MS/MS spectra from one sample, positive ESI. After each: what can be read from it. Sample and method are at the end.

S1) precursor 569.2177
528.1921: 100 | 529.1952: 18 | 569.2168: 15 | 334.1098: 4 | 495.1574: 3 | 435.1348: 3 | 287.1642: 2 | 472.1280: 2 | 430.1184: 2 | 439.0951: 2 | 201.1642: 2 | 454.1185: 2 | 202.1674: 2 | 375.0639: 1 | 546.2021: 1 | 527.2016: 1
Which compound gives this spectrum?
No annotation. It comes off at 7.2 min.

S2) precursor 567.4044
287.1642: 100 = C18H23O3+ | 165.0547: 34 = C9H9O3+ | 567.4044: 32 = C36H55O5+ (precursor) | 184.1697: 26 | 549.3945: 10 = C36H53O4+ (loss of H2O) | 288.1675: 9 | 139.0391: 6 = C7H7O3+ | 231.1018: 6 = C14H15O3+ | 232.1094: 5 | 205.0860: 5 = C12H13O3+ | 149.1326: 4 = C11H17+ | 135.1169: 4 | 275.1643: 4 | 133.1013: 4 | 255.1379: 3 | 209.1326: 3 | 219.1012: 3 | 185.1731: 3 | 81.0699: 3 | 233.1169: 3 | 93.0699: 2 | 170.1540: 2 | 193.0861: 2 | 201.1637: 2 | 179.0703: 2 | 109.1013: 2 | 141.0548: 2 | 227.1431: 2 | 211.1483: 2 | 550.3982: 2 | 191.0704: 2 | 241.1589: 2 | 243.1743: 2 | 366.3732: 2 | 166.0579: 1 | 237.1277: 1
What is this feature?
Ion formula probably C36H55O5+. It comes off at 9.8 min.

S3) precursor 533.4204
129.0547: 100 = C6H9O3+ | 147.1169: 28 = C11H15+ | 111.0441: 18 = C6H7O2+ | 85.0648: 10 = C5H9O+ | 277.1794: 7 = C17H25O3+ | 105.0699: 6 = C8H9+ | 276.1961: 5 | 515.4089: 3 | 149.1326: 3 | 130.0581: 3 | 165.0909: 3 | 73.0649: 3 | 259.1695: 3 | 97.0285: 2 | 81.0700: 2 | 83.0493: 2 | 175.1116: 2 | 198.1129: 2 | 55.0545: 2 | 91.0543: 2 | 148.1205: 2 | 67.0544: 1 | 220.1331: 1 | 250.1804: 1 | 93.0701: 1 | 99.0440: 1 | 95.0855: 1
Which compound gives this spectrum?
Ion formula probably C33H57O5+. It comes off at 9.9 min.

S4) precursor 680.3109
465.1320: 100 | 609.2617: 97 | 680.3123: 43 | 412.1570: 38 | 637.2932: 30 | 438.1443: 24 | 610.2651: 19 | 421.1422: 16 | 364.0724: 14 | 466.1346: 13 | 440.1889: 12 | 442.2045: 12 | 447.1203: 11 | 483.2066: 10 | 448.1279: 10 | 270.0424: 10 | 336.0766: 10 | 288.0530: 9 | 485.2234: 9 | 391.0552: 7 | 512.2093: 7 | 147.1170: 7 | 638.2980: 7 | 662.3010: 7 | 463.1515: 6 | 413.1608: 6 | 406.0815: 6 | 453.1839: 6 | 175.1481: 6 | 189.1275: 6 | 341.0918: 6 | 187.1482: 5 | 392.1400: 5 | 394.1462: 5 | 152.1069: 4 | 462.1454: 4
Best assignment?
Not annotated. It comes off at 8.8 min.

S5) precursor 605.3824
605.3810: 100 = C36H54NaO6+ (precursor) | 323.1252: 68 = C18H20NaO4+ | 324.1286: 7 | 216.0394: 6 | 364.1511: 1 | 95.0856: 1 | 81.0700: 1
Annotation?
Likely formula C36H54O6 ([M+Na]+, ion C36H54NaO6+). It comes off at 9.8 min.
Ranked candidates for C36H54O6 [M+Na]+: 0.09 CCCCCCCCC=CCCCCCCCC(=O)OC1C=CCC(C)OC(=O)c2c(O)cc(O)cc2C=CCCC1 (in silico); 0.03 CCCCCCCCC=CCCCCCCCC(=O)OC(C)CC=CCCCCc1cc2cc(O)cc(O)c2c(=O)o1 (in silico); 0.88 something else

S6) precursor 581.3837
301.1434: 100 = C18H21O4+ | 155.0339: 44 = C7H7O4+ | 153.0183: 41 = C7H5O4+ | 133.1013: 14 = C10H13+ | 107.0856: 14 = C8H11+ | 127.0390: 11 = C6H7O3+ | 246.0887: 11 = C14H14O4+• | 302.1469: 9 | 79.0543: 8 = C6H7+ | 283.1329: 7 = C18H19O3+ | 171.0289: 6 = C7H7O5+ | 105.0700: 6 = C8H9+ | 181.0497: 5 = C9H9O4+ | 285.1486: 5 = C18H21O3+ | 581.3834: 4 = C36H53O6+ (precursor) | 273.1488: 4 | 563.3727: 3 | 169.0496: 3 | 255.1379: 3 | 125.0233: 3 | 223.1119: 3 | 91.0542: 3 | 319.1539: 3 | 195.0653: 3 | 139.0390: 2 | 147.1170: 2 | 259.0963: 2 | 213.1274: 2 | 287.1637: 2 | 207.0654: 2 | 156.0372: 2 | 154.0215: 1 | 161.0963: 1 | 165.0547: 1 | 245.1538: 1 | 131.0856: 1
What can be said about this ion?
Ion formula probably C36H53O6+. It comes off at 9.4 min.

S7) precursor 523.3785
243.1380: 100 = C16H19O2+ | 201.0911: 34 = C13H13O2+ | 173.1326: 12 = C13H17+ | 161.0598: 11 = C10H9O2+ | 97.0285: 10 = C5H5O2+ | 244.1414: 8 | 523.3782: 8 = C34H51O4+ (precursor) | 133.1012: 6 = C10H13+ | 175.0754: 6 = C11H11O2+ | 159.1169: 4 | 105.0700: 4 | 131.0856: 4 | 107.0855: 4 | 215.1427: 3 | 215.1070: 3 | 145.1012: 3 | 147.1168: 3 | 123.0441: 3 | 137.0598: 3 | 119.0856: 3 | 111.0441: 3 | 225.1274: 3 | 202.0944: 2 | 163.0753: 2 | 197.1326: 2 | 71.0128: 2 | 149.0598: 2 | 81.0699: 2 | 79.0543: 2 | 187.0752: 2 | 173.0598: 2 | 157.1013: 2 | 176.0833: 2 | 147.0806: 2 | 69.0700: 1 | 171.1169: 1
What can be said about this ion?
Ion formula probably C34H51O4+. It comes off at 9.6 min.

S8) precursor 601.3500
601.3499: 100 = C36H50NaO6+ (precursor) | 323.1253: 70 = C18H20NaO4+ | 81.0699: 8 = C6H9+ | 324.1286: 7 | 216.0394: 6 | 95.0856: 6 = C7H11+ | 67.0544: 6 = C5H7+ | 69.0700: 3 = C5H9+ | 109.1013: 3 | 93.0700: 3 | 306.2789: 2 | 121.1013: 2 | 83.0855: 2 | 55.0546: 2 | 79.0543: 2 | 149.1327: 2 | 123.1170: 2 | 107.0856: 2 | 97.1012: 2 | 135.1170: 1 | 133.1016: 1 | 364.1507: 1 | 57.0702: 1 | 319.1532: 1 | 320.2598: 1 | 147.1171: 1 | 321.1093: 1 | 91.0543: 1 | 82.0733: 1 | 119.0857: 1 | 105.0699: 1
What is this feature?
Likely formula C36H50O6 ([M+Na]+, ion C36H50NaO6+). It comes off at 9.1 min.

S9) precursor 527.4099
203.1068: 100 = C13H15O2+ | 245.1537: 41 = C16H21O2+ | 161.0962: 20 = C11H13O+ | 330.2065: 13 | 99.0441: 11 = C5H7O2+ | 217.1221: 7 = C14H17O2+ | 204.1100: 6 | 163.0750: 6 = C10H11O2+ | 147.1171: 5 = C11H15+ | 107.0856: 5 = C8H11+ | 133.1014: 4 = C10H13+ | 165.0916: 4 | 246.1579: 3 | 190.0986: 3 | 105.0699: 3 | 175.1117: 3 | 227.1438: 3 | 189.0915: 2 | 121.0647: 2 | 91.0544: 2 | 331.2109: 2 | 149.0960: 2 | 151.0757: 2 | 125.0599: 2 | 157.1013: 2 | 173.1332: 1 | 171.1168: 1 | 79.0543: 1 | 149.1327: 1 | 81.0701: 1
Identity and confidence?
Composition C34H55O4+; not identified further. It comes off at 10.2 min.

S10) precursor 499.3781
243.1380: 100 = C16H19O2+ | 201.0911: 35 = C13H13O2+ | 173.1326: 12 = C13H17+ | 161.0598: 10 = C10H9O2+ | 303.1594: 10 = C18H23O4+ | 97.0285: 10 = C5H5O2+ | 499.3769: 10 = C32H51O4+ (precursor) | 244.1416: 9 | 175.0756: 7 = C11H11O2+ | 133.1013: 6 = C10H13+ | 159.1171: 4 = C12H15+ | 147.1169: 4 | 131.0857: 4 | 105.0700: 4 | 145.1014: 4 | 215.1428: 4 | 107.0856: 3 | 215.1070: 3 | 81.0699: 3 | 111.0441: 3 | 71.0128: 3 | 123.0441: 3 | 149.0601: 3 | 202.0945: 2 | 137.0600: 2 | 79.0542: 2 | 173.0598: 2 | 157.1008: 2 | 119.0857: 2 | 225.1269: 2 | 163.0754: 2 | 257.2472: 2 | 197.1329: 2 | 95.0491: 2 | 198.1129: 2 | 155.0854: 2
What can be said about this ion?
Composition C32H51O4+; not identified further. It comes off at 10.0 min.

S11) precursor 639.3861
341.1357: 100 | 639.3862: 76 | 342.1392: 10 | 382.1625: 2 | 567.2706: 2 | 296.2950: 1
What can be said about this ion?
Not annotated. It comes off at 8.4 min.

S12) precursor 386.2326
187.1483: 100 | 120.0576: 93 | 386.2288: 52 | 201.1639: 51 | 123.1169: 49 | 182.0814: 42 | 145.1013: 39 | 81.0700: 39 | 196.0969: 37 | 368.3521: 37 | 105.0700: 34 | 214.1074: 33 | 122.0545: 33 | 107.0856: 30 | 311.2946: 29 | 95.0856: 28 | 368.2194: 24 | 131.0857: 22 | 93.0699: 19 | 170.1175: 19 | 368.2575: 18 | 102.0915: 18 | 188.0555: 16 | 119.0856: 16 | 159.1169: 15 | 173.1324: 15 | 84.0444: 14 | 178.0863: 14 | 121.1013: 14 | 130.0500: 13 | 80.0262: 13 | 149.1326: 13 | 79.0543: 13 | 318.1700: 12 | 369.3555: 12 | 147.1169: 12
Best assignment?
Unassigned. It comes off at 7.1 min.

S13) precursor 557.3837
301.1433: 100 = C18H21O4+ | 155.0339: 45 = C7H7O4+ | 153.0183: 43 = C7H5O4+ | 133.1012: 17 = C10H13+ | 107.0856: 16 = C8H11+ | 81.0699: 15 = C6H9+ | 95.0856: 13 = C7H11+ | 127.0390: 11 = C6H7O3+ | 246.0887: 10 = C14H14O4+• | 67.0544: 10 = C5H7+ | 79.0543: 9 = C6H7+ | 302.1467: 9 | 109.1012: 8 = C8H13+ | 283.1330: 7 = C18H19O3+ | 171.0288: 7 = C7H7O5+ | 557.3825: 7 = C34H53O6+ (precursor) | 279.2320: 7 = C18H31O2+ | 105.0699: 6 = C8H9+ | 123.1168: 5 = C9H15+ | 181.0496: 5 = C9H9O4+ | 135.1168: 4 | 125.0234: 4 | 91.0542: 4 | 147.1169: 4 | 223.1118: 4 | 319.1541: 3 | 169.0495: 3 | 121.1012: 3 | 93.0699: 3 | 255.1380: 3 | 137.1326: 3 | 131.0857: 3 | 273.1489: 2 | 69.0700: 2 | 195.0653: 2 | 259.0963: 2
Identity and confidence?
Likely formula C34H52O6 ([M+H]+, ion C34H53O6+). It comes off at 9.7 min.

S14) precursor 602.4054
584.3947: 100 = C35H54NO6+ (loss of H2O) | 346.1649: 28 = C19H24NO5+ | 585.3978: 23 | 250.2531: 18 = C17H32N+ | 602.3997: 17 = C35H56NO7+ (precursor) | 81.0700: 16 = C6H9+ | 95.0856: 16 = C7H11+ | 67.0544: 11 = C5H7+ | 149.1326: 10 = C11H17+ | 273.1489: 9 = C17H21O3+ | 69.0701: 8 = C5H9+ | 74.0237: 8 = C2H4NO2+ | 109.1013: 8 = C8H13+ | 296.2585: 7 = C18H34NO2+ | 121.1013: 6 = C9H13+ | 93.0699: 6 = C7H9+ | 83.0856: 6 = C6H11+ | 135.1172: 6 = C10H15+ | 107.0855: 5 = C8H11+ | 97.1013: 4 = C7H13+ | 123.1168: 4 | 147.1167: 4 | 60.0447: 4 | 79.0542: 3 | 57.0702: 3 | 55.0546: 3 | 72.0445: 3 | 347.1670: 3 | 219.1382: 3 | 105.0700: 2 | 151.0389: 2 | 570.2883: 2 | 133.1013: 2 | 128.0341: 2 | 543.3097: 2 | 566.3821: 2
Annotation?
Ion formula probably C35H56NO7+. It comes off at 7.9 min.

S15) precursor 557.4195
129.0546: 100 = C6H9O3+ | 147.1168: 20 = C11H15+ | 111.0441: 17 = C6H7O2+ | 85.0648: 10 = C5H9O+ | 277.1799: 7 = C17H25O3+ | 105.0699: 6 = C8H9+ | 149.1325: 4 | 165.0910: 3 | 81.0699: 3 | 130.0580: 3 | 73.0648: 3 | 539.4085: 2 | 97.0284: 2 | 83.0491: 2 | 67.0544: 2 | 175.1117: 2 | 95.0855: 2 | 91.0542: 2 | 301.1431: 1 | 259.1694: 1 | 107.0855: 1 | 93.0699: 1 | 109.1012: 1 | 55.0545: 1 | 119.0855: 1 | 279.2318: 1 | 145.1012: 1 | 148.1204: 1 | 87.0441: 1 | 99.0441: 1 | 133.1012: 1
Identity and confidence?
Ion formula probably C35H57O5+. It comes off at 9.6 min.

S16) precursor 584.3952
280.2636: 100 = C18H34NO+ | 584.3944: 27 = C35H54NO6+ (precursor) | 542.2963: 13 | 262.2531: 12 = C18H32N+ | 543.2991: 12 | 81.0700: 9 = C6H9+ | 281.2669: 9 | 95.0856: 9 = C7H11+ | 250.2530: 8 = C17H32N+ | 67.0544: 7 = C5H7+ | 69.0700: 6 = C5H9+ | 93.0699: 5 = C7H9+ | 105.0699: 5 = C8H9+ | 94.0652: 5 = C6H8N+ | 133.1013: 4 = C10H13+ | 109.1013: 4 = C8H13+ | 91.0543: 4 = C7H7+ | 119.0856: 4 = C9H11+ | 79.0543: 4 = C6H7+ | 60.0447: 4 = C2H6NO+ | 147.1169: 4 = C11H15+ | 83.0856: 4 = C6H11+ | 107.0856: 4 = C8H11+ | 121.1012: 4 | 149.1325: 3 | 344.1862: 3 | 82.0652: 3 | 96.0808: 3 | 56.0498: 3 | 55.0546: 3 | 566.3843: 3 | 135.1169: 3 | 97.1013: 2 | 260.2368: 2 | 217.1224: 2 | 57.0702: 2
What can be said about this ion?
Composition C35H54NO6+; not identified further. It comes off at 7.3 min.

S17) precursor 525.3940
203.1067: 100 = C13H15O2+ | 245.1537: 42 = C16H21O2+ | 161.0961: 18 = C11H13O+ | 99.0441: 9 = C5H7O2+ | 204.1100: 7 | 217.1224: 7 = C14H17O2+ | 163.0753: 6 = C10H11O2+ | 147.1168: 5 = C11H15+ | 246.1569: 4 | 133.1012: 4 | 107.0856: 3 | 190.0989: 3 | 175.1117: 3 | 165.0910: 2 | 105.0699: 2 | 227.1426: 2 | 149.0963: 2 | 149.1325: 2 | 125.0598: 2 | 97.0284: 2 | 79.0542: 2 | 81.0698: 2 | 189.0911: 1 | 157.1008: 1 | 173.1324: 1 | 91.0539: 1 | 121.0649: 1 | 131.0856: 1 | 139.0753: 1 | 71.0130: 1 | 97.1013: 1
What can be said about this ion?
Composition C34H53O4+; not identified further. It comes off at 9.9 min.

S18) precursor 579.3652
579.3655: 100 = C34H52NaO6+ (precursor) | 323.1253: 68 = C18H20NaO4+ | 324.1285: 6 | 216.0394: 5 | 95.0856: 2 | 262.1073: 2 | 81.0700: 2 | 364.1515: 1 | 67.0544: 1 | 220.0970: 1 | 109.1012: 1 | 57.0702: 1 | 60.0447: 1 | 69.0700: 1 | 264.1238: 1 | 71.0856: 1 | 282.1329: 1 | 83.0856: 1
Annotation?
Likely formula C34H52O6 ([M+Na]+, ion C34H52NaO6+). It comes off at 9.7 min.
Ranked candidates for C34H52O6 [M+Na]+: 0.10 CCCCCCCCCCCCCCCC(=O)Oc1cc(O)c2c(c1)C=CCCCC(=O)CCCC(C)OC2=O; 0.08 CCCCCCCCCCCCCCCC(=O)Oc1cc(O)cc2c1C(=O)OC(C)CCCC(=O)CCCC=C2; 0.82 something else

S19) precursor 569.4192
287.1642: 100 = C18H23O3+ | 165.0547: 33 = C9H9O3+ | 569.4196: 33 = C36H57O5+ (precursor) | 551.4103: 16 = C36H55O4+ (loss of H2O) | 332.1859: 12 | 288.1679: 11 | 139.0389: 8 = C7H7O3+ | 191.0706: 6 = C11H11O3+ | 528.1923: 5 | 133.1012: 5 = C10H13+ | 149.1326: 4 = C11H17+ | 231.1023: 4 = C14H15O3+ | 205.0860: 4 | 135.1171: 4 | 232.1090: 4 | 552.4118: 4 | 81.0701: 3 | 275.1652: 3 | 209.1327: 3 | 93.0699: 3 | 255.1376: 3 | 233.1177: 3 | 193.0865: 2 | 179.0699: 2 | 241.1589: 2 | 166.0579: 2 | 227.1434: 2 | 109.1013: 2 | 141.0548: 2 | 314.1744: 2 | 277.2527: 2 | 219.1015: 2 | 184.1695: 2 | 95.0856: 2 | 67.0544: 2 | 177.0887: 2
Annotation?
Composition C36H57O5+; not identified further. It comes off at 10.1 min.

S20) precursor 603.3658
603.3651: 100 = C36H52NaO6+ (precursor) | 323.1251: 63 = C18H20NaO4+ | 324.1284: 5 | 216.0393: 5 | 364.1514: 1
Annotation?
Likely formula C36H52O6 ([M+Na]+, ion C36H52NaO6+). It comes off at 9.4 min.
Ranked candidates for C36H52O6 [M+Na]+: 0.04 CCCCCC=CCC=CCCCCCCCC(=O)Oc1cc(OC)c2c(c1C=O)OC(C)(CC(=O)C=C(C)C)CC2; 0.04 CCCCCC=CCC=CCCCCCCCC(=O)Oc1cc(O)cc2c1C(=O)OC(C)CCCC(=O)CCCC=C2 (in silico); 0.04 CCCCCC=CCC=CCCCCCCCC(=O)Oc1cc(O)c2c(c1)C=CCCCC(=O)CCCC(C)OC2=O (in silico); 0.88 something else

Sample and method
Species: Alternaria
Instrument: Q Exactive
Extract: ethyl acetate
Material: fungal culture extract
Method: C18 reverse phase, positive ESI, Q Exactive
Time: 3 weeks
Data set: Chemical and Genetic Fungal Diversity
